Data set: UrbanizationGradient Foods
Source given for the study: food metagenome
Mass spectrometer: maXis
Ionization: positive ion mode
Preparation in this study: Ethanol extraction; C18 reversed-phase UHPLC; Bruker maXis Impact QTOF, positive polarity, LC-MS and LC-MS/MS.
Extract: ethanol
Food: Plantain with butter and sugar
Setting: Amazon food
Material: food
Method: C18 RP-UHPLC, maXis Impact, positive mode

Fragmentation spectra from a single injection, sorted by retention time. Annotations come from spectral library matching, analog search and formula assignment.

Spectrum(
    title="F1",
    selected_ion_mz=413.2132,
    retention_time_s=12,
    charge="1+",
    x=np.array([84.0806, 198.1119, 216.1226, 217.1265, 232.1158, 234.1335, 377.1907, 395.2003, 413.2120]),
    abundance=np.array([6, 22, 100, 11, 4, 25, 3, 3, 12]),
    label=["C5H10N+", "C10H16NO3+", "C10H18NO4+", "", "", "C10H20NO5+", "", "", "C16H33N2O10+ (precursor)"]
)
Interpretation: Ion C16H33N2O10+, likely [M+H]+ of C16H32N2O10; structure open.
Possible structures for C16H32N2O10 [M+H]+ (probability): O=C(CNCCCCNCC(=O)C(O)C(O)C(O)CO)C(O)C(O)C(O)CO (in silico) (6%) | OC1COC(O)(CNCCCCNCC2(O)OCC(O)C(O)C2O)C(O)C1O (in silico) (5%) | not listed (89%)

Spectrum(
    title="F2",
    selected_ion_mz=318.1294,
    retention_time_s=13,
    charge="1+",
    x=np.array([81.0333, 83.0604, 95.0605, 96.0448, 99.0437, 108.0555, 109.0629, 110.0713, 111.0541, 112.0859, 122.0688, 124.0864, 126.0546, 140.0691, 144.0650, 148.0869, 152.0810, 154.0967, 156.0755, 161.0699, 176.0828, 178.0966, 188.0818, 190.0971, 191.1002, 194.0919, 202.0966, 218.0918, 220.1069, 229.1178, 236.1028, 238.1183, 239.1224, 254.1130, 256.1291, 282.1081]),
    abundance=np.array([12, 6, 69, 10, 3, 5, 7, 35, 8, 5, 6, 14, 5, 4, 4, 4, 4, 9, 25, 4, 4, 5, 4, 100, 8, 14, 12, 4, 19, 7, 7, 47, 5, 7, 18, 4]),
    label=["C5H5O+", "C4H7N2+", "C5H7N2+", "C5H6NO+", "", "C5H6N3+", "", "C5H8N3+", "", "", "", "C6H10N3+", "C6H8NO2+", "", "C6H10NO3+", "", "", "C7H12N3O+", "", "", "", "C9H12N3O+", "", "C10H12N3O+", "", "C9H12N3O2+", "C11H12N3O+", "", "C11H14N3O2+", "C10H17N2O4+", "C11H14N3O3+", "C11H16N3O3+", "", "C11H16N3O4+", "C11H18N3O4+", "C12H16N3O5+"]
)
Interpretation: Ion C12H20N3O7+, likely [M+H]+ of C12H19N3O7; structure open.
Possible structures for C12H19N3O7 [M+H]+ (probability): <small>D</small>-Fructose-<small>L</small>-histidine, O=C(O)C(Cc1cnc[nH]1)NCC(=O)C(O)C(O)C(O)CO (20%) | N-(1-Deoxy-1-fructosyl)histidine, O=C(O)C(Cc1c[nH]cn1)NCC1(O)OC(CO)C(O)C1O (12%) | O=C(O)C(Cc1cnc[nH]1)NCC1(O)OCC(O)C(O)C1O (5%) | not listed (63%)

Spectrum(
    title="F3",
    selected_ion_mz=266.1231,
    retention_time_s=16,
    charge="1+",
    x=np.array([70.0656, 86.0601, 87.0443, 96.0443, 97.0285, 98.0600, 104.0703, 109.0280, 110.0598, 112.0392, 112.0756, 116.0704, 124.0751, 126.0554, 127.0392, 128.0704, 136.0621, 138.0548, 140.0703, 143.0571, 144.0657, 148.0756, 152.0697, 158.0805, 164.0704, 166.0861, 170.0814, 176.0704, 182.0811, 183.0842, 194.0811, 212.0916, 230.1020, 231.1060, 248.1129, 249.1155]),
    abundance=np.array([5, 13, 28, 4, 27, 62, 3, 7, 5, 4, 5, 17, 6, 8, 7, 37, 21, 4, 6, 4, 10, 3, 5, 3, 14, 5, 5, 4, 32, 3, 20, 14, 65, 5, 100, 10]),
    label=["C4H8N+", "C4H8NO+", "C4H7O2+", "C5H6NO+", "C5H5O2+", "C5H8NO+", "", "C6H5O2+", "C6H8NO+", "", "C6H10NO+", "C5H10NO2+", "C7H10NO+", "C6H8NO2+", "C6H7O3+", "C6H10NO2+", "", "C7H8NO2+", "C7H10NO2+", "", "C6H10NO3+", "", "C8H10NO2+", "", "C9H10NO2+", "C9H12NO2+", "C8H12NO3+", "C10H10NO2+", "C9H12NO3+", "", "C10H12NO3+", "C10H14NO4+", "C10H16NO5+", "", "C10H18NO6+", ""]
)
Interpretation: The ion is C10H20NO7+.

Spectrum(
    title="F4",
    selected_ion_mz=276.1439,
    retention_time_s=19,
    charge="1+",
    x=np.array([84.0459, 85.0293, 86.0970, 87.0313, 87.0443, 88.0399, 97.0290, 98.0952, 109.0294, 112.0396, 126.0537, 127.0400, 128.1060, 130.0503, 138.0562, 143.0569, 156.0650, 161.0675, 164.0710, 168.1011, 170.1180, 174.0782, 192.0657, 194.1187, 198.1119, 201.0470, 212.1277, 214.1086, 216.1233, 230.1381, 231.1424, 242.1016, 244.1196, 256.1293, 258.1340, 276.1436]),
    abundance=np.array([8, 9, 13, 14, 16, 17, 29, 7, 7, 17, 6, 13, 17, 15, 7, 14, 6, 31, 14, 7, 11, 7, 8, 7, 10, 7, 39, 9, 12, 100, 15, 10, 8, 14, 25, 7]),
    label=["", "C4H5O2+", "C5H12N+", "", "C4H7O2+", "C3H6NO2+", "C5H5O2+", "", "", "C5H6NO2+", "", "", "", "C5H8NO3+", "", "", "C7H10NO3+", "", "C9H10NO2+", "C9H14NO2+", "C9H16NO2+", "", "C10H10NO3+", "", "C10H16NO3+", "", "C11H18NO3+", "C10H16NO4+", "C10H18NO4+", "C11H20NO4+", "", "C11H16NO5+", "", "", "C12H20NO5+", "C12H22NO6+ (precursor)"]
)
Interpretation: The ion is C12H22NO6+.

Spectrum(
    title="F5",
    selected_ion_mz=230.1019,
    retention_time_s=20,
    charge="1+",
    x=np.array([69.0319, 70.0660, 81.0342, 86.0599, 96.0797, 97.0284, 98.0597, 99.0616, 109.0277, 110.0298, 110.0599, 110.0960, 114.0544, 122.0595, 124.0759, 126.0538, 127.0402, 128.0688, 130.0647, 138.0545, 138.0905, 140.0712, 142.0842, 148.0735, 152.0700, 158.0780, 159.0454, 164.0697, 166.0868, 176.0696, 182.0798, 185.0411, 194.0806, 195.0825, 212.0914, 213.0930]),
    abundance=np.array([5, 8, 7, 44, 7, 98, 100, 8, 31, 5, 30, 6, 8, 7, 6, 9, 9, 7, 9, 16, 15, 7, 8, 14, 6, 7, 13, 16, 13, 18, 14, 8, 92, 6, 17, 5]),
    label=["", "C4H8N+", "C5H5O+", "C4H8NO+", "", "C5H5O2+", "C5H8NO+", "", "C6H5O2+", "", "C6H8NO+", "C7H12N+", "C5H8NO2+", "C7H8NO+", "C7H10NO+", "", "", "", "C9H8N+", "C7H8NO2+", "C8H12NO+", "C7H10NO2+", "", "", "C8H10NO2+", "", "", "C9H10NO2+", "C9H12NO2+", "", "", "", "C10H12NO3+", "", "C10H14NO4+", ""]
)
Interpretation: The ion is C10H16NO5+. Co-elutes with F3, which gives this ion as a fragment: possibly formed in the source.

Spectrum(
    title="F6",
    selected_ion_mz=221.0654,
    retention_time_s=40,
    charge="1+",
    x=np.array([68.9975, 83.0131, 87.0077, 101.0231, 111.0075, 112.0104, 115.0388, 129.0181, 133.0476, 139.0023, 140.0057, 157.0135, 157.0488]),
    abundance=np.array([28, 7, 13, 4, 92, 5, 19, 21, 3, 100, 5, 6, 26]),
    label=["C3HO2+", "C4H3O2+", "C3H3O3+", "", "C5H3O3+", "", "C5H7O3+", "C5H5O4+", "", "", "", "C6H5O5+", "C7H9O4+"]
)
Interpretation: Ion C8H13O7+, likely [M+H]+ of C8H12O7; structure open.
Possible structures for C8H12O7 [M+H]+ (probability): 2-(2-ethoxy-2-oxoethyl)-2-hydroxybutanedioic acid, CCOC(=O)CC(O)(CC(=O)O)C(=O)O (40%) | Citronensauredimethylester, COC(=O)CC(O)(CC(=O)OC)C(=O)O (4%) | 3-ethoxycarbonyl-3-hydroxypentanedioic acid, CCOC(=O)C(O)(CC(=O)O)CC(=O)O (3%) | not listed (53%)

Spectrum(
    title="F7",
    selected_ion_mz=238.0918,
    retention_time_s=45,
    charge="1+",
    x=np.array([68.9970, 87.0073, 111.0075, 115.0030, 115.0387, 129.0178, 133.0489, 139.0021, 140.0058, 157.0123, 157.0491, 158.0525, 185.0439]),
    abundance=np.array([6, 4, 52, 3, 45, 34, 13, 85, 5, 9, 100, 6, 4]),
    label=["C3HO2+", "C3H3O3+", "C5H3O3+", "", "C5H7O3+", "C5H5O4+", "C5H9O4+", "", "", "C6H5O5+", "C7H9O4+", "", "C8H9O5+"]
)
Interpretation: Ion C8H16NO7+, likely [M+NH4]+ of C8H12O7; structure open.
Possible structures for C8H12O7 [M+NH4]+ (probability): 2-(2-ethoxy-2-oxoethyl)-2-hydroxybutanedioic acid, CCOC(=O)CC(O)(CC(=O)O)C(=O)O (24%) | 3-ethoxycarbonyl-3-hydroxypentanedioic acid, CCOC(=O)C(O)(CC(=O)O)CC(=O)O (6%) | not listed (70%)

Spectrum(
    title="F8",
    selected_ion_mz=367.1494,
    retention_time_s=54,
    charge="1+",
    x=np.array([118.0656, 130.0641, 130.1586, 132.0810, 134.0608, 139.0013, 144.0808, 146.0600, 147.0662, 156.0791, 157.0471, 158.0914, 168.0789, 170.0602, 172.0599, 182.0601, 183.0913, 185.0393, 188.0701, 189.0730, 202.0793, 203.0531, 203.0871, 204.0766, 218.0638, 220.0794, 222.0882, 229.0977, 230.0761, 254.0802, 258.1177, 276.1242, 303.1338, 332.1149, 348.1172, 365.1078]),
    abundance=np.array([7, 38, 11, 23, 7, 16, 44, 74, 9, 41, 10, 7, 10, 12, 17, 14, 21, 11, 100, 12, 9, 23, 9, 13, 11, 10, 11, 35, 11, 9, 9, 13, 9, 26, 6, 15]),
    label=["C8H8N+", "", "", "C9H10N+", "", "", "C10H10N+", "C9H8NO+", "", "", "", "", "C9H12O3+•", "C11H8NO+", "C7H10NO4+", "C12H8NO+", "C12H11N2+", "", "C11H10NO2+", "", "", "", "", "", "", "", "C12H14O4+•", "C13H13N2O2+", "", "", "", "C15H18NO4+", "C16H19N2O4+", "", "", ""]
)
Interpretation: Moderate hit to 1-beta-D-Glucopyranosyl-L-tryptophan, C(N)(Cc1cn(C2OC(CO)C(O)C(O)C2O)c2ccccc12)C(=O)O; C17H22N2O7 as [M+H]+. The formula is firmer than the structure.

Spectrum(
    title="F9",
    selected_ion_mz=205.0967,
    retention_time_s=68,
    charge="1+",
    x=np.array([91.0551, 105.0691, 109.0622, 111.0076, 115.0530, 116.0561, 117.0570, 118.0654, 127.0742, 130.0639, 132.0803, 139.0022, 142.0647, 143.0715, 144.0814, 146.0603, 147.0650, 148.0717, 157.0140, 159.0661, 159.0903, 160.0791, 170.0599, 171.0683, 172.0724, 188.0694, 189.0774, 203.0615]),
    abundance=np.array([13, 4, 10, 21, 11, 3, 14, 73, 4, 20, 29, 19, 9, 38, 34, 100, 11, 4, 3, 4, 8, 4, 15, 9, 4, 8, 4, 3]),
    label=["C7H7+", "", "", "", "", "", "C8H7N+•", "C8H8N+ (*c1c[nH]c2ccccc12)", "", "", "C9H10N+ (*Cc1c[nH]c2ccccc12)", "", "C10H8N+", "", "C10H10N+", "C9H8NO+", "", "", "", "", "", "", "C11H8NO+", "", "", "", "", ""]
)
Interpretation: Neutral formula C11H12N2O2 ([M+H]+); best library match Tryptophan, SMILES NC(Cc1c[nH]c2ccccc12)C(=O)O.

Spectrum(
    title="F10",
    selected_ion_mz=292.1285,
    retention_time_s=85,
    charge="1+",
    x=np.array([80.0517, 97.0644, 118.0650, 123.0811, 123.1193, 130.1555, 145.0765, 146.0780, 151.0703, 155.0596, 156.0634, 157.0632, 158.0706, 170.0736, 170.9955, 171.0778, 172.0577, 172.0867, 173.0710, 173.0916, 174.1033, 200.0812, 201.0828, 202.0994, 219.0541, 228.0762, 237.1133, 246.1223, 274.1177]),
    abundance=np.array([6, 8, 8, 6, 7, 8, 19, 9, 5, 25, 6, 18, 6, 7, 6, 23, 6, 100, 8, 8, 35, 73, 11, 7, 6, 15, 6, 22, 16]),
    label=["", "C6H9O+", "C8H8N+", "C8H11O+", "", "", "C9H9N2+", "", "", "C10H7N2+", "", "C9H7N3+•", "C9H8N3+", "", "", "", "", "C10H10N3+", "C10H9N2O+", "", "C10H12N3+", "C11H10N3O+", "", "", "", "C12H10N3O2+", "C13H17O4+", "", "C14H16N3O3+"]
)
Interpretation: Ion C14H18N3O4+, likely [M+H]+ of C14H17N3O4; structure open.

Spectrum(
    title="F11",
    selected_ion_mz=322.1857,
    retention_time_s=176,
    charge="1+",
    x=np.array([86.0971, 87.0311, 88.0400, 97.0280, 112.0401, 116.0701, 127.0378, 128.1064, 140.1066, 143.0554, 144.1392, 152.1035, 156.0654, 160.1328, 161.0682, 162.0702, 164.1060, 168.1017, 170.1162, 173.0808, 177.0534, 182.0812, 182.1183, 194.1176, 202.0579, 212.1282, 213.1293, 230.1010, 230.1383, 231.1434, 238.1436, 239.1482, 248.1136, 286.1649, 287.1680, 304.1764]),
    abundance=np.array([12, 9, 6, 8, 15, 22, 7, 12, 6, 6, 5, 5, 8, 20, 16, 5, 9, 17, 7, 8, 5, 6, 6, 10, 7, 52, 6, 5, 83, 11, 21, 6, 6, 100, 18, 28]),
    label=["C5H12N+", "", "C3H6NO2+", "C5H5O2+", "C5H6NO2+", "C5H10NO2+", "", "C7H14NO+", "C8H14NO+", "", "C8H18NO+", "", "C7H10NO3+", "C8H18NO2+", "", "", "", "C9H14NO2+", "", "C8H13O4+", "", "", "", "C11H16NO2+", "", "C11H18NO3+", "", "", "C11H20NO4+", "", "C13H20NO3+", "", "C10H18NO6+", "C14H24NO5+", "", "C14H26NO6+"]
)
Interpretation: Ion C14H28NO7+, likely [M+H]+ of C14H27NO7; structure open.
Possible structures for C14H27NO7 [M+H]+ (probability): CCOC(=O)C(CC(C)C)NCC(=O)C(O)C(O)C(O)CO (in silico) (10%) | not listed (90%)

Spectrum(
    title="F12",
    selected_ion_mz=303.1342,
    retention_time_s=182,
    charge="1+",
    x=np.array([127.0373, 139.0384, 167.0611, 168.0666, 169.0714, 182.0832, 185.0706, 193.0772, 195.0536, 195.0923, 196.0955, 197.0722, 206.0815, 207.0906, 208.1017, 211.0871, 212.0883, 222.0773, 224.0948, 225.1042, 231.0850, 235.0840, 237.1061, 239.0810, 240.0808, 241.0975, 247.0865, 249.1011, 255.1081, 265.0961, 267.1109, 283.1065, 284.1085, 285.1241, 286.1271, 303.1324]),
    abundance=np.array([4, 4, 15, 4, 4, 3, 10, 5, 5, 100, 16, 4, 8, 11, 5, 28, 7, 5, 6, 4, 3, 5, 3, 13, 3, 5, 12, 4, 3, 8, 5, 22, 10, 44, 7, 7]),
    label=["", "C7H7O3+", "C11H7N2+", "", "", "", "C11H9N2O+", "", "", "C13H11N2+", "", "", "C11H12NO3+", "C14H11N2+", "", "C13H11N2O+", "", "C11H12NO4+", "", "", "", "", "", "C14H11N2O2+", "", "C14H13N2O2+", "", "C16H13N2O+", "", "", "", "", "", "C16H17N2O3+", "", "C16H19N2O4+ (precursor)"]
)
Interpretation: Ion formula probably C16H19N2O4+.
Possible structures for C16H18N2O4 [M+H]+ (probability): Aspergillspin B, OCC(O)C(O)CC(O)c1nccc2c1[nH]c1ccccc12 (40%) | not listed (60%)

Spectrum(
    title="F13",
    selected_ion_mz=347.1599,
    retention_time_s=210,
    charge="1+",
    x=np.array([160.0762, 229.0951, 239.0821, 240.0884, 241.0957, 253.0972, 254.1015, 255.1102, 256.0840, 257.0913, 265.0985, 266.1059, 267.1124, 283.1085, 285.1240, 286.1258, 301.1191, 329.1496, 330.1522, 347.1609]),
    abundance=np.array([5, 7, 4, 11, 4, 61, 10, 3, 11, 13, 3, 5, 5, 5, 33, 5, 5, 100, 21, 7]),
    label=["C10H10NO+", "", "", "C14H12N2O2+•", "", "C15H13N2O2+", "", "", "C14H12N2O3+•", "C14H13N2O3+", "", "", "C16H15N2O2+", "C16H15N2O3+", "C16H17N2O3+", "", "C16H17N2O4+", "C18H21N2O4+", "", "C18H23N2O5+ (precursor)"]
)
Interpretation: Ion C18H23N2O5+, likely [M+H]+ of C18H22N2O5; structure open.

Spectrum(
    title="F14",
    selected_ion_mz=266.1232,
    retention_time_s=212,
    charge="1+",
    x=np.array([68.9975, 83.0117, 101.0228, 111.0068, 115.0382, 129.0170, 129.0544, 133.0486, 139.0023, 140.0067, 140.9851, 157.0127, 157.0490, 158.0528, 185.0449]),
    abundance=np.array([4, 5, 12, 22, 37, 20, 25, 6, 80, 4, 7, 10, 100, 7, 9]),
    label=["", "", "C4H5O3+", "C5H3O3+", "C5H7O3+", "", "C6H9O3+", "C5H9O4+", "", "", "", "", "C7H9O4+", "", "C8H9O5+"]
)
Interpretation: Ion C10H20NO7+, likely [M+NH4]+ of C10H16O7; structure open. Likely class: Carboxylic acids and derivatives.
Possible structures for C10H16O7 [M+NH4]+ (probability): 5-ethoxy-3-ethoxycarbonyl-3-hydroxy-5-oxopentanoic acid, CCOC(=O)CC(O)(CC(=O)O)C(=O)OCC (28%) | CCOC(=O)CC(O)(CC(=O)OCC)C(=O)O (11%) | 2-ethoxy-2-(2-ethoxy-2-oxoethyl)butanedioic acid, CCOC(=O)CC(CC(=O)O)(OCC)C(=O)O (4%) | 3-ethoxycarbonyl-3,5-dimethoxy-5-oxopentanoic acid, CCOC(=O)C(CC(=O)O)(CC(=O)OC)OC (3%) | not listed (54%)

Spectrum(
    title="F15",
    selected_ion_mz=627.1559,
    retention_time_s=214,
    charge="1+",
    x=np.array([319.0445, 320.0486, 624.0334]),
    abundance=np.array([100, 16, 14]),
    label=["C15H11O8+", "", ""]
)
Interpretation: The ion is C27H31O17+. Likely class: Flavonoids.

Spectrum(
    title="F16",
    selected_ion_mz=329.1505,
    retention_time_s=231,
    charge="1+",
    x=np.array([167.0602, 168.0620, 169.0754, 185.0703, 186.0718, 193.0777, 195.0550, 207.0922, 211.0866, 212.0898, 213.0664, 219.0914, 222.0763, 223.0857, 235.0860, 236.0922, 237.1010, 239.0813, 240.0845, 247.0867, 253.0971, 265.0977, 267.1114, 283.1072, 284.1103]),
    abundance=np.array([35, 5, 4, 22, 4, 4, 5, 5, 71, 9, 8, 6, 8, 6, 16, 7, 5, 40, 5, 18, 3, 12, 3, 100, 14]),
    label=["C11H7N2+", "", "C11H9N2+", "C11H9N2O+", "", "", "C12H7N2O+", "C14H11N2+", "C13H11N2O+", "", "C12H9N2O2+", "C15H11N2+", "C11H12NO4+", "C14H11N2O+", "C15H11N2O+", "", "C15H13N2O+", "C14H11N2O2+", "", "C16H11N2O+", "", "C16H13N2O2+", "", "C16H15N2O3+", ""]
)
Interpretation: Ion C18H21N2O4+, likely [M+H]+ of C18H20N2O4; structure open.
Possible structures for C18H20N2O4 [M+H]+ (probability): CCOC(CC(=O)c1nccc2c1[nH]c1ccccc12)C(O)CO (in silico) (12%) | not listed (88%)

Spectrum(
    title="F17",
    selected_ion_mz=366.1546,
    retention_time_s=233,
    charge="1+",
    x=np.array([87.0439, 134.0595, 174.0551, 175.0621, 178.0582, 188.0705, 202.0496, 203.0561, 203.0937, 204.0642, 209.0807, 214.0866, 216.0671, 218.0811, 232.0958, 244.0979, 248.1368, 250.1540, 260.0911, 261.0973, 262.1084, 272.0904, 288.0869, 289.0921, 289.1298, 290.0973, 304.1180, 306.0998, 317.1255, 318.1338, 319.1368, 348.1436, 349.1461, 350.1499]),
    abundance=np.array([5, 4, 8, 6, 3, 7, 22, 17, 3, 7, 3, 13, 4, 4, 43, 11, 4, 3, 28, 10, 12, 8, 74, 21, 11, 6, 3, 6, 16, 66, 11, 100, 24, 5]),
    label=["C4H7O2+", "", "C10H8NO2+", "", "", "C11H10NO2+", "C11H8NO3+", "C8H11O6+", "", "", "", "C13H12NO2+", "", "", "C13H14NO3+", "C14H14NO3+", "", "", "C14H14NO4+", "", "C14H16NO4+", "C15H14NO4+", "C15H14NO5+", "", "C13H21O7+", "", "", "", "C17H19NO5+•", "C17H20NO5+", "", "C18H22NO6+", "", ""]
)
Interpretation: Ion formula probably C18H24NO7+.
Possible structures for C18H23NO7 [M+H]+ (probability): COc1cc2c(OC)c(CC(O)C(C)(C)O)c(=O)n(C)c2c2c1OCO2 (12%) | not listed (88%)

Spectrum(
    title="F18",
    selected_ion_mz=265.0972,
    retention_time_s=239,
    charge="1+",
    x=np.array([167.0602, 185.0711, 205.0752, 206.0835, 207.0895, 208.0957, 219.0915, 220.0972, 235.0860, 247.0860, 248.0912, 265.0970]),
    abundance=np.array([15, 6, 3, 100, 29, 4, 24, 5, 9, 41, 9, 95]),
    label=["C11H7N2+", "C11H9N2O+", "", "C14H10N2+•", "", "", "C15H11N2+", "", "C15H11N2O+", "C16H11N2O+", "", "C16H13N2O2+ (precursor)"]
)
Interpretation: The ion is C16H13N2O2+.
